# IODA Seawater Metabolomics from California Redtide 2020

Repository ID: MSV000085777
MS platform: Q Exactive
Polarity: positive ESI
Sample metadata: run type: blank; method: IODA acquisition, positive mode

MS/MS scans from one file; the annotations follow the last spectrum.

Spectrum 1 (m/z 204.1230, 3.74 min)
# vs, 50-100%
169.086 [C9H13O3+ (H2O + NH3 lost)] / 109.065 [C7H9O+ (C2H9NO3 lost)] / 123.081 / 187.097 [C9H15O4+ (NH3 lost)] / 141.091 [C8H13O2+ (CH5NO2 lost)]
# s, 20-50%
151.075 [C9H11O2+ (2 H2O + NH3 lost)] / 81.070 [C6H9+] / 95.086 [C7H11+]
# m, 5-20%
127.076 [C7H11O2+ (C2H7NO2 lost)] / 79.055 [C6H7+] / 99.044 [C5H7O2+] / 111.044 [C6H7O2+ (C3H11NO2 lost)] / 106.050 / 129.091 [C7H13O2+ (C2H5NO2 lost)] / 99.081 [C6H11O+] / 113.060 [C6H9O2+ (C3H9NO2 lost)] / 105.070 [C8H9+ (CH9NO4 lost)]
# w, 0-5%
98.069 / 97.065 / 116.079 / 85.065 / 126.055 / 83.050 / 115.076
Spectrum 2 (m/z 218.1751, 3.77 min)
# vs, 50-100%
155.107 [C9H15O2+ (C2H9NO lost)] / 95.086 [C7H11+] / 183.102 / 97.065 [C6H9O+]
# s, 20-50%
165.091 / 123.081 / 109.102 [C8H13+] / 137.096 / 201.112
# m, 5-20%
113.096 [C7H13O+] / 147.080 / 141.091 [C8H13O2+ (C3H11NO lost)] / 119.086 [C9H11+ (C2H13NO3 lost)] / 149.012 / 99.044 [C5H7O2+] / 109.066 [C7H9O+]
# w, 0-5%
112.084 / 115.076 / 177.007 / 182.090 / 111.081 / 110.105 / 127.076 / 125.060 / 131.002 / 143.070 / 140.078 / 218.175 [C11H24NO3+ (precursor)]
Spectrum 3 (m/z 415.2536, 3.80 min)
# vs, 50-100%
89.060 [C4H9O2+] / 133.086 [C6H13O3+]
# m, 5-20%
177.112 [C8H17O4+] / 87.045 [C4H7O2+]
Spectrum 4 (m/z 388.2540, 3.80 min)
# vs, 50-100%
89.060 [C4H9O2+] / 133.086 [C6H13O3+]
# s, 20-50%
371.228 [C16H35O9+ (NH3 lost)]
# m, 5-20%
177.112 [C8H17O4+] / 87.045 [C4H7O2+] / 86.097
# w, 0-5%
327.200 / 123.081 / 221.141 / 353.159 / 283.172
Spectrum 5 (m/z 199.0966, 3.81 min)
# vs, 50-100%
111.081 [C7H11O+ (C3H4O3 lost)] / 123.081 / 181.086 [C10H13O3+ (H2O lost)] / 139.075 [C8H11O2+ (C2H4O2 lost)]
# s, 20-50%
135.081 [C9H11O+ (CH2O2 + H2O lost)] / 97.065 [C6H9O+] / 153.091 [C9H13O2+ (CH2O2 lost)] / 93.070 [C7H9+] / 163.075 [C10H11O2+ (2 H2O lost)] / 121.101 / 109.102 [C8H13+ (C2H2O4 lost)] / 95.086 [C7H11+] / 107.086 [C8H11+ (C2H4O4 lost)] / 121.065 [C8H9O+ (C2H6O3 lost)] / 141.091 [C8H13O2+ (C2H2O2 lost)]
# m, 5-20%
125.096 [C8H13O+ (C2H2O3 lost)] / 199.096 [C10H15O4+ (precursor)] / 137.096 / 141.055 [C7H9O3+ (C3H6O lost)] / 163.112 / 181.122 / 139.112 / 95.050 [C6H7O+] / 99.045 [C5H7O2+] / 79.055 [C6H7+] / 111.044 [C6H7O2+ (C4H8O2 lost)] / 81.070 [C6H9+] / 109.065 [C7H9O+ (C3H6O3 lost)]
Spectrum 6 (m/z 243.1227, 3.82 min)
# vs, 50-100%
167.070 [C9H11O3+ (C3H8O2 lost)] / 97.065 [C6H9O+] / 123.081
# s, 20-50%
137.096 / 125.060 [C7H9O2+] / 95.086 [C7H11+] / 165.091 [C10H13O2+ (C2H6O3 lost)] / 189.091 [C12H13O2+ (3 H2O lost)] / 113.060 [C6H9O2+] / 179.107 [C11H15O2+ (CH2O2 + H2O lost)] / 109.065 [C7H9O+] / 109.102 [C8H13+] / 139.075 [C8H11O2+] / 207.102 [C12H15O3+ (2 H2O lost)] / 183.102 [C10H15O3+ (C2H4O2 lost)]
# m, 5-20%
225.112 [C12H17O4+ (H2O lost)] / 185.081 [C9H13O4+ (C3H6O lost)] / 121.065 [C8H9O+] / 121.102 / 161.096 [C11H13O+ (CH6O4 lost)] / 147.081 [C10H11O+ (C2H8O4 lost)] / 115.076 [C6H11O2+] / 119.086 [C9H11+] / 111.044 [C6H7O2+] / 111.081 [C7H11O+] / 169.086 [C9H13O3+ (C3H6O2 lost)] / 151.075 [C9H11O2+ (C3H8O3 lost)] / 243.121 [C12H19O5+ (precursor)]
Spectrum 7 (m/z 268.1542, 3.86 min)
# vs, 50-100%
268.154 [C14H22NO4+ (precursor)] / 222.149 [C13H20NO2+ (CH2O2 lost)]
# m, 5-20%
101.060 [C5H9O2+] / 204.138 [C13H18NO+ (CH2O2 + H2O lost)] / 87.045 [C4H7O2+] / 137.084
# w, 0-5%
136.076 / 206.154 / 212.092 / 210.082
Spectrum 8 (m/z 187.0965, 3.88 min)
# vs, 50-100%
123.081 / 110.069 / 109.065 [C7H9O+ (C2H6O3 lost)]
# s, 20-50%
95.086 [C7H11+ (C2H4O4 lost)] / 81.071 [C6H9+] / 151.112 / 170.089
# m, 5-20%
151.075 [C9H11O2+ (2 H2O lost)] / 124.084 / 141.091 [C8H13O2+ (CH2O2 lost)] / 109.102 [C8H13+ (CH2O4 lost)] / 79.055 [C6H7+] / 107.086 [C8H11+ (CH4O4 lost)] / 169.086 [C9H13O3+ (H2O lost)] / 105.070 [C8H9+ (CH6O4 lost)] / 82.074 / 127.076 [C7H11O2+ (C2H4O2 lost)] / 113.060 [C6H9O2+ (C3H6O2 lost)] / 111.044 [C6H7O2+ (C3H8O2 lost)] / 93.070 [C7H9+ (C2H6O4 lost)] / 112.048 / 187.097 [C9H15O4+ (precursor)] / 101.060 [C5H9O2+ (C4H6O2 lost)]
# w, 0-5%
85.065 [C5H9O+] / 123.117 / 99.081 / 133.101 / 97.065
Spectrum 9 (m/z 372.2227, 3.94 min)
# vs, 50-100%
89.060 [C4H9O2+] / 133.086 [C6H13O3+]
# s, 20-50%
327.201 [C14H31O8+ (CH3NO lost)]
# m, 5-20%
177.112 [C8H17O4+] / 355.194 / 117.055 [C5H9O3+] / 103.076 [C5H11O2+] / 103.039 [C4H7O3+]
# w, 0-5%
87.045 [C4H7O2+] / 205.107 / 221.139 / 283.175 / 147.102 / 239.149 / 86.097 / 327.239 / 131.070 / 161.081
Spectrum 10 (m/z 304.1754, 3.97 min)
# vs, 50-100%
251.128 [C14H19O4+ (2 H2O + NH3 lost)] / 269.139 [C14H21O5+ (H2O + NH3 lost)] / 123.081 / 169.086 [C9H13O3+] / 109.065 [C7H9O+] / 127.076 [C7H11O2+] / 97.065 [C6H9O+]
# s, 20-50%
165.091 [C10H13O2+] / 215.127 [C11H19O4+ (C3H7NO2 lost)] / 101.060 [C5H9O2+] / 205.123 [C13H17O2+ (CH9NO4 lost)] / 125.060 [C7H9O2+] / 151.076 [C9H11O2+] / 121.101 / 269.103 / 139.075 [C8H11O2+] / 167.107 [C10H15O2+] / 209.118 [C12H17O3+ (C2H9NO3 lost)] / 191.107 [C12H15O2+] / 233.117 [C14H17O3+ (H9NO3 lost)] / 185.118 [C10H17O3+] / 193.086 [C11H13O3+] / 111.044 [C6H7O2+] / 141.055 [C7H9O3+] / 111.081 [C7H11O+] / 113.060 [C6H9O2+] / 103.039 [C4H7O3+] / 139.112 [C9H15O+]
Spectrum 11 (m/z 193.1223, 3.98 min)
# vs, 50-100%
135.080 [C9H11O+ (C3H6O lost)] / 97.029 [C5H5O2+ (C7H12 lost)] / 133.102 [C10H13+ (C2H4O2 lost)] / 151.112 [C10H15O+ (C2H2O lost)] / 193.121 [C12H17O2+ (precursor)] / 147.117 [C11H15+ (CH2O2 lost)] / 175.112 [C12H15O+ (H2O lost)] / 107.086 [C8H11+ (C4H6O2 lost)] / 105.070 [C8H9+ (C4H8O2 lost)] / 151.076 [C9H11O2+ (C3H6 lost)] / 109.101 [C8H13+ (C4H4O2 lost)] / 123.081 / 119.086 [C9H11+ (C3H6O2 lost)]
# s, 20-50%
93.070 [C7H9+] / 109.065 [C7H9O+ (C5H8O lost)] / 147.081 [C10H11O+ (C2H6O lost)] / 165.091 [C10H13O2+ (C2H4 lost)] / 91.055 [C7H7+] / 123.117 [C9H15+ (C3H2O2 lost)] / 133.065 [C9H9O+ (C3H8O lost)] / 95.049 [C6H7O+ (C6H10O lost)] / 175.075
# m, 5-20%
95.086 [C7H11+ (C5H6O2 lost)] / 121.101 / 157.101 [C12H13+ (2 H2O lost)] / 135.044 [C8H7O2+ (C4H10 lost)] / 79.055 [C6H7+] / 111.044 [C6H7O2+ (C6H10 lost)]
Spectrum 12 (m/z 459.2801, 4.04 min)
# vs, 50-100%
89.060 [C4H9O2+] / 133.086 [C6H13O3+]
# m, 5-20%
177.112 [C8H17O4+] / 87.045 [C4H7O2+]
# w, 0-5%
131.070 [C6H11O3+] / 86.097 / 122.993 / 408.868 / 134.138 / 148.125 / 90.103
Spectrum 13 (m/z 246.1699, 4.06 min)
# vs, 50-100%
183.102 [C10H15O3+ (C2H9NO lost)] / 123.081 / 169.086 [C9H13O3+ (C3H11NO lost)]
# s, 20-50%
193.122 [C12H17O2+ (2 H2O + NH3 lost)] / 109.065 [C7H9O+] / 211.097 / 211.133 [C12H19O3+ (H2O + NH3 lost)] / 165.091 [C10H13O2+ (C2H11NO2 lost)] / 153.091 [C9H13O2+ (C3H11NO2 lost)] / 147.117 [C11H15+ (CH9NO4 lost)] / 171.102 [C9H15O3+ (C3H9NO lost)] / 175.112 [C12H15O+ (H9NO3 lost)] / 151.075 [C9H11O2+ (C3H13NO2 lost)] / 229.107
# m, 5-20%
95.086 [C7H11+] / 141.091 [C8H13O2+] / 151.112 [C10H15O+ (C2H9NO3 lost)] / 109.102 [C8H13+] / 107.086 [C8H11+] / 101.060 [C5H9O2+] / 155.070 / 97.065 [C6H9O+] / 113.060 [C6H9O2+] / 111.081 [C7H11O+] / 229.143 [C12H21O4+ (NH3 lost)] / 119.086 [C9H11+] / 81.071 [C6H9+] / 95.050 [C6H7O+]
Spectrum 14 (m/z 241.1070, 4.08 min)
# vs, 50-100%
123.081 / 139.075 [C8H11O2+] / 163.075 [C10H11O2+ (C2H6O3 lost)]
# s, 20-50%
205.086 [C12H13O3+ (2 H2O lost)] / 181.086 [C10H13O3+ (C2H4O2 lost)] / 241.105 [C12H17O5+ (precursor)] / 223.094 / 135.081 [C9H11O+] / 177.091 [C11H13O2+ (CH2O2 + H2O lost)] / 195.101 [C11H15O3+ (CH2O2 lost)] / 153.091 [C9H13O2+ (C3H4O3 lost)] / 135.117 [C10H15+] / 121.101 / 107.086 [C8H11+] / 137.096 / 161.096 [C11H13O+ (CH4O4 lost)] / 97.065 [C6H9O+] / 111.081 [C7H11O+] / 109.065 [C7H9O+] / 93.071 [C7H9+] / 165.091 [C10H13O2+ (C2H4O3 lost)] / 223.133
# m, 5-20%
95.086 [C7H11+] / 159.117 / 149.096 [C10H13O+ (C2H4O4 lost)] / 183.102 [C10H15O3+ (C2H2O2 lost)] / 177.127 / 205.122
Spectrum 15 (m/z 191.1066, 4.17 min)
# vs, 50-100%
149.096 [C10H13O+ (C2H2O lost)] / 191.106 [C12H15O2+ (precursor)]
# s, 20-50%
145.101 [C11H13+ (CH2O2 lost)] / 121.102 / 173.096 [C12H13O+ (H2O lost)]
# m, 5-20%
131.086 [C10H11+ (C2H4O2 lost)] / 105.070 [C8H9+ (C4H6O2 lost)] / 163.112 [C11H15O+ (CO lost)] / 130.094 / 107.086 [C8H11+ (C4H4O2 lost)] / 93.070 [C7H9+ (C5H6O2 lost)] / 173.133 / 167.977 / 133.102 [C10H13+ (C2H2O2 lost)] / 119.086 [C9H11+ (C3H4O2 lost)] / 139.983 / 163.051 / 91.055 [C7H7+] / 117.070 [C9H9+ (C3H6O2 lost)] / 130.078 / 109.065 [C7H9O+ (C5H6O lost)] / 135.081 [C9H11O+ (C3H4O lost)] / 121.065 [C8H9O+ (C4H6O lost)]
# w, 0-5%
112.084 / 116.967 / 126.100 / 147.081 [C10H11O+ (C2H4O lost)] / 95.049 [C6H7O+ (C6H8O lost)]
Spectrum 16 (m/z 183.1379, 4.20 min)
# vs, 50-100%
123.081
# s, 20-50%
95.086 [C7H11+ (C4H8O2 lost)] / 165.091 / 147.080
# m, 5-20%
119.086 [C9H11+ (C2H8O2 lost)] / 121.101 / 113.060 [C6H9O2+ (C5H10 lost)] / 123.117 [C9H15+ (C2H4O2 lost)] / 137.096 / 113.964
# w, 0-5%
107.086 [C8H11+ (C3H8O2 lost)] / 93.070 [C7H9+ (C4H10O2 lost)] / 105.070 / 125.060 / 109.101 / 165.127 / 81.070 / 91.055
Spectrum 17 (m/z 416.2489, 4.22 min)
# vs, 50-100%
89.060 [C4H9O2+] / 133.086 [C6H13O3+]
# s, 20-50%
371.228 [C16H35O9+ (CH3NO lost)]
# m, 5-20%
177.112 [C8H17O4+] / 399.222 [C17H35O10+ (NH3 lost)] / 205.107 [C9H17O5+] / 87.045 [C4H7O2+] / 117.055 [C5H9O3+] / 103.076 [C5H11O2+] / 416.244 / 103.039 [C4H7O3+]
# w, 0-5%
86.097 / 283.176 [C12H27O7+] / 327.203 / 221.139
Spectrum 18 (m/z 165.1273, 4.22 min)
# vs, 50-100%
123.081
# s, 20-50%
95.086 [C7H11+ (C4H6O lost)] / 147.080 / 119.086 [C9H11+ (C2H6O lost)]
# m, 5-20%
121.101 / 105.070 [C8H9+ (C3H8O lost)] / 93.070 [C7H9+ (C4H8O lost)] / 91.055 [C7H7+ (C4H10O lost)]
# w, 0-5%
109.101 / 107.086 / 107.049 / 129.070 / 123.116 / 132.057 / 79.055 / 117.070
Spectrum 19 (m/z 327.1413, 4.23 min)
# vs, 50-100%
327.141 [C14H24NaO7+ (precursor)]
# s, 20-50%
269.100 [C11H18NaO6+ (C3H6O lost)]
# m, 5-20%
269.136 [C12H22NaO5+ (C2H2O2 lost)] / 253.105 [C11H18NaO5+ (C3H6O2 lost)] / 309.133 [C14H22NaO6+ (H2O lost)] / 181.085 [C8H14NaO3+] / 123.080 / 267.121 [C12H20NaO5+ (C2H4O2 lost)] / 89.060 [C4H9O2+] / 123.042 [C5H8NaO2+]
# w, 0-5%
109.065 [C7H9O+] / 97.065 [C6H9O+] / 139.075 [C8H11O2+] / 237.111 [C11H18NaO4+ (C3H6O3 lost)] / 211.058 [C8H12NaO5+] / 179.069 [C8H12NaO3+] / 151.076 [C9H11O2+] / 211.095 [C9H16NaO4+] / 115.076 [C6H11O2+] / 133.086 [C6H13O3+] / 121.064 [C8H9O+] / 309.168 / 169.086 [C9H13O3+] / 197.079 [C8H14NaO4+] / 119.086 [C9H11+] / 195.063 [C8H12NaO4+] / 207.103 [C12H15O3+] / 251.089 [C11H16NaO5+ (C3H8O2 lost)]
Spectrum 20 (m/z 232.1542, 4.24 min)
# vs, 50-100%
179.107 [C11H15O2+ (2 H2O + NH3 lost)]
# s, 20-50%
215.128 [C11H19O4+ (NH3 lost)] / 109.102 [C8H13+] / 197.117 [C11H17O3+ (H2O + NH3 lost)] / 169.122 [C10H17O2+ (CH5NO2 lost)]
# m, 5-20%
151.112 [C10H15O+ (CH7NO3 lost)] / 161.096 [C11H13O+ (H9NO3 lost)] / 127.112 [C8H15O+] / 111.081 [C7H11O+] / 137.096 / 123.081 / 157.050 / 121.065 [C8H9O+] / 155.070 [C8H11O3+ (C3H11NO lost)] / 157.075 / 109.065 [C7H9O+] / 133.101 [C10H13+ (CH9NO4 lost)] / 129.091 [C7H13O2+]
# w, 0-5%
97.029 [C5H5O2+] / 156.074 / 157.086 / 101.060 / 119.086 / 113.060 / 115.075 / 95.050 / 139.075 / 97.065
Spectrum 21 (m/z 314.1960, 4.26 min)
# vs, 50-100%
167.107 [C10H15O2+] / 209.117 [C12H17O3+] / 251.128 [C14H19O4+ (C2H9NO lost)]
# s, 20-50%
211.096 [C11H15O4+] / 153.055 [C8H9O3+] / 233.117 [C14H17O3+ (C2H11NO2 lost)] / 111.044 [C6H7O2+]
# m, 5-20%
296.222 / 151.075 [C9H11O2+] / 297.134 / 109.065 [C7H9O+] / 191.107 / 269.138 [C14H21O5+ (C2H7N lost)] / 193.086 / 182.086 / 279.123 / 149.096 [C10H13O+] / 165.091 [C10H13O2+] / 256.124 / 139.112 [C9H15O+] / 121.101 / 173.096 / 123.081 / 205.122 [C13H17O2+] / 181.084 / 215.107 [C14H15O2+ (C2H13NO3 lost)] / 268.096 / 314.199 [C16H28NO5+ (precursor)]
Spectrum 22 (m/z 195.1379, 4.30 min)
# vs, 50-100%
137.060 [C8H9O2+ (C4H10 lost)] / 109.065 [C7H9O+ (C5H10O lost)]
# s, 20-50%
177.091 / 111.081 [C7H11O+ (C5H8O lost)] / 153.091 [C9H13O2+ (C3H6 lost)] / 137.096 / 135.080 [C9H11O+ (C3H8O lost)] / 107.086 [C8H11+ (C4H8O2 lost)] / 85.029 [C4H5O2+] / 95.050 [C6H7O+] / 93.070 [C7H9+] / 135.117 [C10H15+ (C2H4O2 lost)]
# m, 5-20%
159.117 [C12H15+ (2 H2O lost)] / 149.096 [C10H13O+ (C2H6O lost)] / 119.086 [C9H11+ (C3H8O2 lost)] / 109.102 [C8H13+ (C4H6O2 lost)] / 195.138 [C12H19O2+ (precursor)] / 121.101 / 177.127 [C12H17O+ (H2O lost)] / 91.055 [C7H7+] / 95.086 [C7H11+] / 97.065 [C6H9O+ (C6H10O lost)] / 149.133 [C11H17+ (CH2O2 lost)] / 123.081 / 125.096 [C8H13O+ (C4H6O lost)] / 79.055 [C6H7+] / 131.086 [C10H11+ (C2H8O2 lost)]
# w, 0-5%
153.127 [C10H17O+ (C2H2O lost)]

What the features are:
1 (204.1230): C9H18NO4+; most likely C9H14O4 as [M+NH4]+. No structure assigned.
Chance of each structure for C9H14O4 [M+NH4]+: 3-(2,2-dimethyl-5-oxooxolan-3-yl)propanoic acid, CC1(C)OC(=O)CC1CCC(=O)O: 6%; 3-hydroxy-5,5-dimethyl-3-(2-oxopropyl)oxolan-2-one, CC(=O)CC1(O)CC(C)(C)OC1=O: 4%; not listed: 90%
2 (218.1751): C11H24NO3+; most likely C11H20O3 as [M+NH4]+. No structure assigned.
3 (415.2536): C18H38O10, [M+H]+: Nonaethylene glycol or an isomer (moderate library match). OCCOCCOCCOCCOCCOCCOCCOCCOCCO. Belongs to Organic oxygen compounds > Organooxygen compounds.
4 (388.2540): Best structure, with high confidence: Octaethylene glycol, OCCOCCOCCOCCOCCOCCOCCOCCO (C16H34O9, [M+NH4]+). Class: Organooxygen compounds.
Chance of each structure for C16H34O9 [M+NH4]+: Octaethylene glycol, OCCOCCOCCOCCOCCOCCOCCOCCO: 91%; not listed: 9%
5 (199.0966): C10H15O4+; most likely C10H14O4 as [M+H]+. No structure assigned.
6 (243.1227): Ion formula C12H19O5+; adduct and structure open.
7 (268.1542): C14H22NO4+; most likely C14H21NO4 as [M+H]+. No structure assigned. Class: Carboxylic acids and derivatives.
8 (187.0965): Ion formula C9H15O4+; adduct and structure open.
9 (372.2227): C15H34NO9+; most likely C15H30O9 as [M+NH4]+. No structure assigned. Class: Carboxylic acids and derivatives.
Chance of each structure for C15H30O9 [M+NH4]+: O=C(O)CCOCCOCCOCCOCCOCCOCCO: 43%; COC(=O)COCCOCCOCCOCCOCCOCCO: 9%; not listed: 48%
10 (304.1754): Ion formula C14H26NO6+; adduct and structure open.
11 (193.1223): Ion formula C12H17O2+; adduct and structure open.
12 (459.2801): Best structure, with high confidence: decaethylene glycol, OCCOCCOCCOCCOCCOCCOCCOCCOCCOCCO (C20H42O11, [M+H]+). Class: Organooxygen compounds.
Chance of each structure for C20H42O11 [M+H]+: decaethylene glycol, OCCOCCOCCOCCOCCOCCOCCOCCOCCOCCO: 91%; not listed: 9%
13 (246.1699): C12H24NO4+; most likely C12H20O4 as [M+NH4]+. No structure assigned.
14 (241.1070): Ion formula C12H17O5+; adduct and structure open.
15 (191.1066): Ion formula C12H15O2+; adduct and structure open.
16 (183.1379): C11H19O2+; most likely C11H18O2 as [M+H]+. No structure assigned.
17 (416.2489): C17H38NO10+; most likely C17H34O10 as [M+NH4]+. No structure assigned.
Chance of each structure for C17H34O10 [M+NH4]+: O=COCCOCCOCCOCCOCCOCCOCCOCCO (in silico): 20%; not listed: 80%
18 (165.1273): Ion formula C11H17O+; adduct and structure open.
19 (327.1413): C14H24NaO7+; most likely C14H24O7 as [M+Na]+. No structure assigned.
20 (232.1542): Ion formula C11H22NO4+; adduct and structure open.
21 (314.1960): Ion formula C16H28NO5+; adduct and structure open.
22 (195.1379): Ion formula C12H19O2+; adduct and structure open.
